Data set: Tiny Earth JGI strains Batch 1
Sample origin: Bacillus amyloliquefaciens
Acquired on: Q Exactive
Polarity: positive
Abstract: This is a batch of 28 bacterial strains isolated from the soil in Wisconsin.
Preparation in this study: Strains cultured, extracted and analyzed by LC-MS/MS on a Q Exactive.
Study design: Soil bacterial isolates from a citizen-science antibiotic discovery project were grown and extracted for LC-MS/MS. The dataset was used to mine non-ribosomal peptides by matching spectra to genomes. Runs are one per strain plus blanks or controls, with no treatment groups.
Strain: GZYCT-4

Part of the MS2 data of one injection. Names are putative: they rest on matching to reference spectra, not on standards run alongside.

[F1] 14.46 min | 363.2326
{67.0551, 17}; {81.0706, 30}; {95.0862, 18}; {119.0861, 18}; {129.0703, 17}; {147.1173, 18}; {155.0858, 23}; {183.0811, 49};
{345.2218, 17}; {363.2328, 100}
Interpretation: Tentative composition C25H31O2+.
Annotated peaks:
- 363.2328 C25H31O2+ precursor
- 345.2218 C25H29O+ (H2O lost)
- 183.0811 C13H11O+ (C12H20O lost)
- 155.0858 C12H11+
- 147.1173 C11H15+
- 129.0703 C10H9+
- 119.0861 C9H11+
- 95.0862 C7H11+
- 81.0706 C6H9+
- 67.0551 C5H7+

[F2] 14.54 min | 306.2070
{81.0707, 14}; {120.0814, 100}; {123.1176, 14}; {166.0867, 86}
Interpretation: C18H28NO3+; most likely C18H27NO3 as [M+H]+. No structure assigned.
Structure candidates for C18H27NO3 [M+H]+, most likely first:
- Phe-C9:0, CCCCCCCCC(=O)NC(Cc1ccccc1)C(=O)O: 0.29
- something else: 0.71
Annotated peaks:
- 166.0867 C9H12NO2+ (C9H16O lost)
- 123.1176 C9H15+ (C9H13NO3 lost)
- 120.0814 C8H10N+ (C10H18O3 lost)
- 81.0707 C6H9+

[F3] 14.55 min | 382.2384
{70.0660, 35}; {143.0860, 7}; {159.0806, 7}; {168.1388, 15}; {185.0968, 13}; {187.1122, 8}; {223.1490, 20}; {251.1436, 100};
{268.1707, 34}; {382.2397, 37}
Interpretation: The ion is C24H32NO3+.
Annotated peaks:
- 382.2397 C24H32NO3+ precursor
- 268.1707 C18H22NO+ (C6H10O2 lost)
- 251.1436 C18H19O+ (C6H13NO2 lost)
- 223.1490 C17H19+ (C7H13NO3 lost)
- 187.1122 C13H15O+ (C11H17NO2 lost)
- 185.0968 C13H13O+ (C11H19NO2 lost)
- 168.1388 C10H18NO+
- 159.0806 C11H11O+
- 143.0860 C11H11+
- 70.0660 C4H8N+

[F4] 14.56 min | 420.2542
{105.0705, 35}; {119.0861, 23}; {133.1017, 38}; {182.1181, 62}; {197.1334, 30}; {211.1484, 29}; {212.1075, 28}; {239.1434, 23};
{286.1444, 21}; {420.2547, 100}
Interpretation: The ion is C27H34NO3+.
Annotated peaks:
- 420.2547 C27H34NO3+ precursor
- 286.1444 C17H20NO3+ (C10H14 lost)
- 239.1434 C17H19O+ (C10H15NO2 lost)
- 212.1075 C14H14NO+
- 211.1484 C16H19+
- 197.1334 C15H17+
- 182.1181 C10H16NO2+
- 133.1017 C10H13+
- 119.0861 C9H11+
- 105.0705 C8H9+

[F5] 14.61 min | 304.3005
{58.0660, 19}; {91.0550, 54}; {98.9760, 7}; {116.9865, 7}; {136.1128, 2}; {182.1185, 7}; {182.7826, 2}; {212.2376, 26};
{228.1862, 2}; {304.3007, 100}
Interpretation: Benzododecinium, CCCCCCCCCCCC[N+](C)(C)Cc1ccccc1 or a close isomer (C21H38N, [M]+).
Structure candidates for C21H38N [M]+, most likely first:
- Benzododecinium, CCCCCCCCCCCC[N+](C)(C)Cc1ccccc1: 0.95
- something else: 0.05
Annotated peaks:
- 304.3007 C21H38N+ precursor
- 212.2376 C14H30N+ (C7H8 lost)
- 91.0550 C7H7+
- 58.0660 C3H8N+

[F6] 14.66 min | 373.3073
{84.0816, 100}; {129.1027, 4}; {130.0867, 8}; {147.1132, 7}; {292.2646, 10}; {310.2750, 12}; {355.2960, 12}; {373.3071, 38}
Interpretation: C20H41N2O4+; most likely C20H40N2O4 as [M+H]+. No structure assigned.
Annotated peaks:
- 373.3071 C20H41N2O4+ precursor
- 355.2960 C20H39N2O3+ (H2O lost)
- 310.2750 C19H36NO2+ (CH5NO2 lost)
- 292.2646 C19H34NO+ (CH7NO3 lost)
- 147.1132 C6H15N2O2+
- 130.0867 C6H12NO2+
- 129.1027 C6H13N2O+
- 84.0816 C5H10N+

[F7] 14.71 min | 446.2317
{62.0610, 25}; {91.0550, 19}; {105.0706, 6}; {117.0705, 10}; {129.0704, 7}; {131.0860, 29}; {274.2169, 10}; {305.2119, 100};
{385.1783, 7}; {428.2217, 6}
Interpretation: Fragments are those of a lysophosphatidylethanolamine. Mass fits LPE 16:4, C21H36NO7P, as [M+H]+.
Annotated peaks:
- 428.2217 C21H35NO6P+ (H2O lost)
- 385.1783 C19H30O6P+ (C2H7NO lost)
- 305.2119 C19H29O3+ (C2H8NO4P lost)
- 274.2169 C18H28NO+ (C3H9O6P lost)
- 131.0860 C10H11+
- 129.0704 C10H9+
- 117.0705 C9H9+
- 105.0706 C8H9+
- 91.0550 C7H7+
- 62.0610 C2H8NO+

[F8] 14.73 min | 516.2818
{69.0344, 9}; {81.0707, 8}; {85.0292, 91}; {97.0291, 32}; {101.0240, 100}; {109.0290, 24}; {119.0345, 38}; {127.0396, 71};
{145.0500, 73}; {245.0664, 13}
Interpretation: C25H42NO10+; most likely C25H38O10 as [M+NH4]+. No structure assigned.
Annotated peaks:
- 245.0664 C10H13O7+
- 145.0500 C6H9O4+
- 127.0396 C6H7O3+
- 119.0345 C4H7O4+
- 109.0290 C6H5O2+
- 101.0240 C4H5O3+
- 97.0291 C5H5O2+
- 85.0292 C4H5O2+
- 81.0707 C6H9+
- 69.0344 C4H5O+

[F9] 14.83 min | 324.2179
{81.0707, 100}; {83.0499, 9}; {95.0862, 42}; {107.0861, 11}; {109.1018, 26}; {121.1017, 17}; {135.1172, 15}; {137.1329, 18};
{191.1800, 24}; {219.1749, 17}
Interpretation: The ion is C18H30NO4+.
Annotated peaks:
- 219.1749 C15H23O+ (C3H7NO3 lost)
- 191.1800 C14H23+ (C4H7NO4 lost)
- 137.1329 C10H17+ (C8H13NO4 lost)
- 135.1172 C10H15+ (C8H15NO4 lost)
- 121.1017 C9H13+
- 109.1018 C8H13+
- 107.0861 C8H11+
- 95.0862 C7H11+
- 83.0499 C5H7O+
- 81.0707 C6H9+

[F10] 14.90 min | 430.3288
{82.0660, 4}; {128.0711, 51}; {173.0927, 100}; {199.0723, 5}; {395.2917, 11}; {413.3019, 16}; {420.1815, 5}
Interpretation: The ion is C22H44N3O5+.
Annotated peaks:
- 413.3019 C22H41N2O5+ (NH3 lost)
- 395.2917 C22H39N2O4+ (H2O + NH3 lost)
- 199.0723 C8H11N2O4+
- 173.0927 C7H13N2O3+
- 128.0711 C6H10NO2+
- 82.0660 C5H8N+

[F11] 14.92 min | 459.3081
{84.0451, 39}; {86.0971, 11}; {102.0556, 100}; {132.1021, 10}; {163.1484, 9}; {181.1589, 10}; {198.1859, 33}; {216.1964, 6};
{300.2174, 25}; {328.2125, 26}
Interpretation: C23H43N2O7+; most likely C23H42N2O7 as [M+H]+. No structure assigned.
Annotated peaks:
- 328.2125 C17H30NO5+ (C6H13NO2 lost)
- 300.2174 C16H30NO4+ (C7H13NO3 lost)
- 216.1964 C12H26NO2+
- 198.1859 C12H24NO+
- 181.1589 C12H21O+
- 163.1484 C12H19+
- 132.1021 C6H14NO2+
- 102.0556 C4H8NO2+
- 86.0971 C5H12N+
- 84.0451 C4H6NO+

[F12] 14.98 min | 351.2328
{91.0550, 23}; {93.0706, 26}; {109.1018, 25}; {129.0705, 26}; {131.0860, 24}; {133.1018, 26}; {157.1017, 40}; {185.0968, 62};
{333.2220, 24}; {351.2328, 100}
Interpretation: The ion is C24H31O2+.
Annotated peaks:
- 351.2328 C24H31O2+ precursor
- 333.2220 C24H29O+ (H2O lost)
- 185.0968 C13H13O+ (C11H18O lost)
- 157.1017 C12H13+ (C12H18O2 lost)
- 133.1018 C10H13+
- 131.0860 C10H11+
- 129.0705 C10H9+
- 109.1018 C8H13+
- 93.0706 C7H9+
- 91.0550 C7H7+

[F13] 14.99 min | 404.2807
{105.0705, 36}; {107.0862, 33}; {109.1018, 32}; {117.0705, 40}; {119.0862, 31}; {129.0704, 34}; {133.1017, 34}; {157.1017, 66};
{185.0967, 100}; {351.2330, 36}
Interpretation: The ion is C24H38NO4+.
Annotated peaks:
- 351.2330 C24H31O2+ (2 H2O + NH3 lost)
- 185.0967 C13H13O+
- 157.1017 C12H13+
- 133.1017 C10H13+
- 129.0704 C10H9+
- 119.0862 C9H11+
- 117.0705 C9H9+
- 109.1018 C8H13+
- 107.0862 C8H11+
- 105.0705 C8H9+

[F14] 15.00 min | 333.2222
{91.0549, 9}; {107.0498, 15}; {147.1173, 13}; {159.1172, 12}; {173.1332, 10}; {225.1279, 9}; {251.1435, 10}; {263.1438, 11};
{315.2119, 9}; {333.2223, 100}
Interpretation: The ion is C24H29O+. Another ion of the same compound would help confirm this. Possibly an in-source product of F12.
Annotated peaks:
- 333.2223 C24H29O+ precursor
- 315.2119 C24H27+ (H2O lost)
- 263.1438 C19H19O+ (C5H10 lost)
- 251.1435 C18H19O+ (C6H10 lost)
- 225.1279 C16H17O+ (C8H12 lost)
- 173.1332 C13H17+ (C11H12O lost)
- 159.1172 C12H15+ (C12H14O lost)
- 147.1173 C11H15+ (C13H14O lost)
- 107.0498 C7H7O+
- 91.0549 C7H7+

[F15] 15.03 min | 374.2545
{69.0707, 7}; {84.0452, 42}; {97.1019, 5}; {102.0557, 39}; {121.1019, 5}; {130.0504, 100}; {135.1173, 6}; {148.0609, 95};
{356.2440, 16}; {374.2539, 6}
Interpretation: C19H36NO6+; most likely C19H35NO6 as [M+H]+. No structure assigned.
Structure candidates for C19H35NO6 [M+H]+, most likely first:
- 3-hydroxytetradecanoyl glutamic acid, CCCCCCCCCCCC(O)CC(=O)NC(CCC(=O)O)C(=O)O (in silico): 0.12
- something else: 0.88
Annotated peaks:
- 374.2539 C19H36NO6+ precursor
- 356.2440 C19H34NO5+ (H2O lost)
- 148.0609 C5H10NO4+
- 135.1173 C10H15+
- 130.0504 C5H8NO3+
- 121.1019 C9H13+
- 102.0557 C4H8NO2+
- 97.1019 C7H13+
- 84.0452 C4H6NO+
- 69.0707 C5H9+

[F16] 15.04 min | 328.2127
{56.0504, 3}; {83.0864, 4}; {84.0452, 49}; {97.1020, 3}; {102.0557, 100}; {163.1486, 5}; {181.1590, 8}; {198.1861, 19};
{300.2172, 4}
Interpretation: The ion is C17H30NO5+.
Annotated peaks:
- 300.2172 C16H30NO4+ (CO lost)
- 198.1861 C12H24NO+ (C5H6O4 lost)
- 181.1590 C12H21O+ (C5H9NO4 lost)
- 163.1486 C12H19+ (C5H11NO5 lost)
- 102.0557 C4H8NO2+
- 84.0452 C4H6NO+
- 83.0864 C6H11+

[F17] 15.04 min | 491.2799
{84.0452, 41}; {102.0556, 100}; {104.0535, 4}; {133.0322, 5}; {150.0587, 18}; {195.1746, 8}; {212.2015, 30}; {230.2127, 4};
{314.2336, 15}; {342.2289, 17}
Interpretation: C23H43N2O7S+; most likely C23H42N2O7S as [M+H]+. No structure assigned.
Structure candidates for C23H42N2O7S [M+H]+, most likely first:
- CCCCCCCCCCC(O)CC(=O)NC(CCC(=O)O)C(=O)NC(CCSC)C(=O)O (in silico): 0.15
- CCCCCCCCCCC(O)CC(=O)NC(CCSC)C(=O)NC(CCC(=O)O)C(=O)O (in silico): 0.03
- something else: 0.82
Annotated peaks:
- 342.2289 C18H32NO5+ (C5H11NO2S lost)
- 314.2336 C17H32NO4+ (C6H11NO3S lost)
- 230.2127 C13H28NO2+
- 212.2015 C13H26NO+
- 195.1746 C13H23O+
- 150.0587 C5H12NO2S+
- 133.0322 C5H9O2S+
- 102.0556 C4H8NO2+
- 84.0452 C4H6NO+

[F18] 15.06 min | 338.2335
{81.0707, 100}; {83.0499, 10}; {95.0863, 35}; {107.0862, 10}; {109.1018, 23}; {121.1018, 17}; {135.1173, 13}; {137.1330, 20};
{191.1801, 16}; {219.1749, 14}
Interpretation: The ion is C19H32NO4+.
Annotated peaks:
- 219.1749 C15H23O+ (C4H9NO3 lost)
- 191.1801 C14H23+ (C5H9NO4 lost)
- 137.1330 C10H17+
- 135.1173 C10H15+
- 121.1018 C9H13+
- 109.1018 C8H13+
- 107.0862 C8H11+
- 95.0863 C7H11+
- 83.0499 C5H7O+
- 81.0707 C6H9+

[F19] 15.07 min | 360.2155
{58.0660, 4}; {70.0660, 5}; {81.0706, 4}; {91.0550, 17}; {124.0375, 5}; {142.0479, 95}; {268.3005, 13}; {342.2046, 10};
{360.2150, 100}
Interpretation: C19H31NNaO4+; most likely C19H31NO4 as [M+Na]+. No structure assigned.
Annotated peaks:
- 360.2150 C19H31NNaO4+ precursor
- 342.2046 C19H29NNaO3+ (H2O lost)
- 142.0479 C4H9NNaO3+
- 124.0375 C4H7NNaO2+
- 91.0550 C7H7+
- 81.0706 C6H9+
- 70.0660 C4H8N+
- 58.0660 C3H8N+

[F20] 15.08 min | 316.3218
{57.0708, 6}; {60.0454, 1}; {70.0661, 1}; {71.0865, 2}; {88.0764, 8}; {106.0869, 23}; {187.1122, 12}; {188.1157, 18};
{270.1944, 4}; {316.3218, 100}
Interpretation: The ion is C19H42NO2+.
Annotated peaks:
- 316.3218 C19H42NO2+ precursor
- 71.0865 C5H11+
- 57.0708 C4H9+

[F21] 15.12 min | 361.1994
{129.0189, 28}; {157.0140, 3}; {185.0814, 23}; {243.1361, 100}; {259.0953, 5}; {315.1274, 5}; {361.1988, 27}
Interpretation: The ion is C19H30NaO5+. Another ion of the same compound would help confirm this.
Annotated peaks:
- 361.1988 C19H30NaO5+ precursor
- 259.0953 C13H16NaO4+ (C6H14O lost)
- 243.1361 C14H20NaO2+ (C5H10O3 lost)
- 185.0814 C9H13O4+ (C10H17NaO lost)
- 129.0189 C5H5O4+

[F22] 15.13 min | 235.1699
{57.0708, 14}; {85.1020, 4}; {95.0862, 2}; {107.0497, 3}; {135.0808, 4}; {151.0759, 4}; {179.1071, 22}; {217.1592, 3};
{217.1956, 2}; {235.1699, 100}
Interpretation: C15H23O2+; most likely C15H22O2 as [M+H]+. No structure assigned.
Structure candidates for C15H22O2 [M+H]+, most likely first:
- 3,5-Ditert-butyl-4-hydroxybenzaldehyde, CC(C)(C)c1cc(C=O)cc(C(C)(C)C)c1O: 0.30
- something else: 0.70
Annotated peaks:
- 235.1699 C15H23O2+ precursor
- 217.1592 C15H21O+ (H2O lost)
- 179.1071 C11H15O2+ (C4H8 lost)
- 151.0759 C9H11O2+ (C6H12 lost)
- 135.0808 C9H11O+ (C6H12O lost)
- 107.0497 C7H7O+ (C8H16O lost)
- 95.0862 C7H11+ (C8H12O2 lost)
- 85.1020 C6H13+ (C9H10O2 lost)
- 57.0708 C4H9+ (C11H14O2 lost)

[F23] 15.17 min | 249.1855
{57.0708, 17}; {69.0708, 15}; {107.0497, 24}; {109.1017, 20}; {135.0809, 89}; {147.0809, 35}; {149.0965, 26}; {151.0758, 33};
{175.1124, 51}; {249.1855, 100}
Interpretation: The ion is C16H25O2+.
Annotated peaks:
- 249.1855 C16H25O2+ precursor
- 175.1124 C12H15O+ (C4H10O lost)
- 151.0758 C9H11O2+ (C7H14 lost)
- 149.0965 C10H13O+ (C6H12O lost)
- 147.0809 C10H11O+ (C6H14O lost)
- 135.0809 C9H11O+ (C7H14O lost)
- 109.1017 C8H13+ (C8H12O2 lost)
- 107.0497 C7H7O+ (C9H18O lost)
- 69.0708 C5H9+ (C11H16O2 lost)
- 57.0708 C4H9+ (C12H16O2 lost)

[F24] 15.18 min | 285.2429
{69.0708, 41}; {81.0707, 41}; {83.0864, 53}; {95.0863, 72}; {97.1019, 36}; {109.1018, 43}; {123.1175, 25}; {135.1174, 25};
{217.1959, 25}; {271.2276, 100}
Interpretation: C17H33O3+; most likely C17H32O3 as [M+H]+. No structure assigned.
Structure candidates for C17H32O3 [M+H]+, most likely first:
- methyl 12-oxohexadecanoate, CCCCC(=O)CCCCCCCCCCC(=O)OC: 0.10
- methyl 11-oxohexadecanoate, CCCCCC(=O)CCCCCCCCCC(=O)OC: 0.03
- something else: 0.87
Annotated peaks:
- 271.2276 C16H31O3+ (CH2 lost)
- 217.1959 C16H25+ (CH8O3 lost)
- 135.1174 C10H15+ (C7H18O3 lost)
- 123.1175 C9H15+ (C8H18O3 lost)
- 109.1018 C8H13+ (C9H20O3 lost)
- 97.1019 C7H13+ (C10H20O3 lost)
- 95.0863 C7H11+ (C10H22O3 lost)
- 83.0864 C6H11+
- 81.0707 C6H9+
- 69.0708 C5H9+

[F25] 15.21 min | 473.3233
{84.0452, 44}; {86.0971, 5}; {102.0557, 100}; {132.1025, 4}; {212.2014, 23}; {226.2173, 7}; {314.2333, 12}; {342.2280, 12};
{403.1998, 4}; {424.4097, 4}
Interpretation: C24H45N2O7+; most likely C24H44N2O7 as [M+H]+. No structure assigned.
Structure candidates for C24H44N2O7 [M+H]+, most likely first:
- CCCCCCCCCCC(O)CC(=O)NC(CCC(=O)O)C(=O)NC(CC(C)C)C(=O)O (in silico): 0.06
- CCCCCCCCCCC(O)CC(=O)NC(CCC(=O)O)C(=O)NC(C(=O)O)C(C)CC (in silico): 0.04
- something else: 0.90
Annotated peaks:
- 342.2280 C18H32NO5+ (C6H13NO2 lost)
- 314.2333 C17H32NO4+ (C7H13NO3 lost)
- 226.2173 C14H28NO+
- 212.2014 C13H26NO+
- 102.0557 C4H8NO2+
- 86.0971 C5H12N+
- 84.0452 C4H6NO+

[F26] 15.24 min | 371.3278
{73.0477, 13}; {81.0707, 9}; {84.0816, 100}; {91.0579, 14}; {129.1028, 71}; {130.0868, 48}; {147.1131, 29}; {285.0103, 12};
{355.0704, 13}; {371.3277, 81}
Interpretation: C21H42N2O3, [M+H]+: CCCCCCCCCCCCCCC(=O)NC(CCCCN)C(=O)O or an isomer (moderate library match). Chain isomers are possible.
Annotated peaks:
- 371.3277 C21H43N2O3+ precursor
- 147.1131 C6H15N2O2+
- 130.0868 C6H12NO2+
- 129.1028 C6H13N2O+
- 84.0816 C5H10N+
- 81.0707 C6H9+

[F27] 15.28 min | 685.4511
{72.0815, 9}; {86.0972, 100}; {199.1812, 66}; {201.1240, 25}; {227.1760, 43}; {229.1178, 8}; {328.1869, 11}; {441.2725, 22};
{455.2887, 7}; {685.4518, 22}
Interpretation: C33H61N6O9+; most likely C33H60N6O9 as [M+H]+. No structure assigned.
Annotated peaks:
- 685.4518 C33H61N6O9+ precursor
- 455.2887 C22H39N4O6+
- 441.2725 C21H37N4O6+
- 328.1869 C13H24N6O4+•
- 227.1760 C12H23N2O2+
- 201.1240 C9H17N2O3+
- 199.1812 C11H23N2O+
- 86.0972 C5H12N+
- 72.0815 C4H10N+

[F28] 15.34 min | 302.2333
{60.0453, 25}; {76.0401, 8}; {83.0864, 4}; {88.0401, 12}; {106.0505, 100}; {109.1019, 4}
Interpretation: [M+H]+, C16H31NO4, CCCCCCCCCCCCC(=O)NC(CO)C(=O)O, Ser-C13:0 [level 2] The spectrum does not place double bonds or branches.
Annotated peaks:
- 109.1019 C8H13+ (C8H19NO4 lost)
- 106.0505 C3H8NO3+ (C13H24O lost)
- 88.0401 C3H6NO2+
- 83.0864 C6H11+
- 60.0453 C2H6NO+

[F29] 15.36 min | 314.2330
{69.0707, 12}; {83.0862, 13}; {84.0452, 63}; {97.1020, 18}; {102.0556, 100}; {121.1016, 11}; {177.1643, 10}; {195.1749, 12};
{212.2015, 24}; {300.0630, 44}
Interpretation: The ion is C17H32NO4+.
Annotated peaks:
- 212.2015 C13H26NO+ (C4H6O3 lost)
- 195.1749 C13H23O+ (C4H9NO3 lost)
- 177.1643 C13H21+ (C4H11NO4 lost)
- 121.1016 C9H13+ (C8H19NO4 lost)
- 102.0556 C4H8NO2+
- 97.1020 C7H13+
- 84.0452 C4H6NO+
- 83.0862 C6H11+
- 69.0707 C5H9+

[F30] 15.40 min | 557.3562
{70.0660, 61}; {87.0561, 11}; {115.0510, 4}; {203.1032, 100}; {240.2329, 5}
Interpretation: Unassigned.
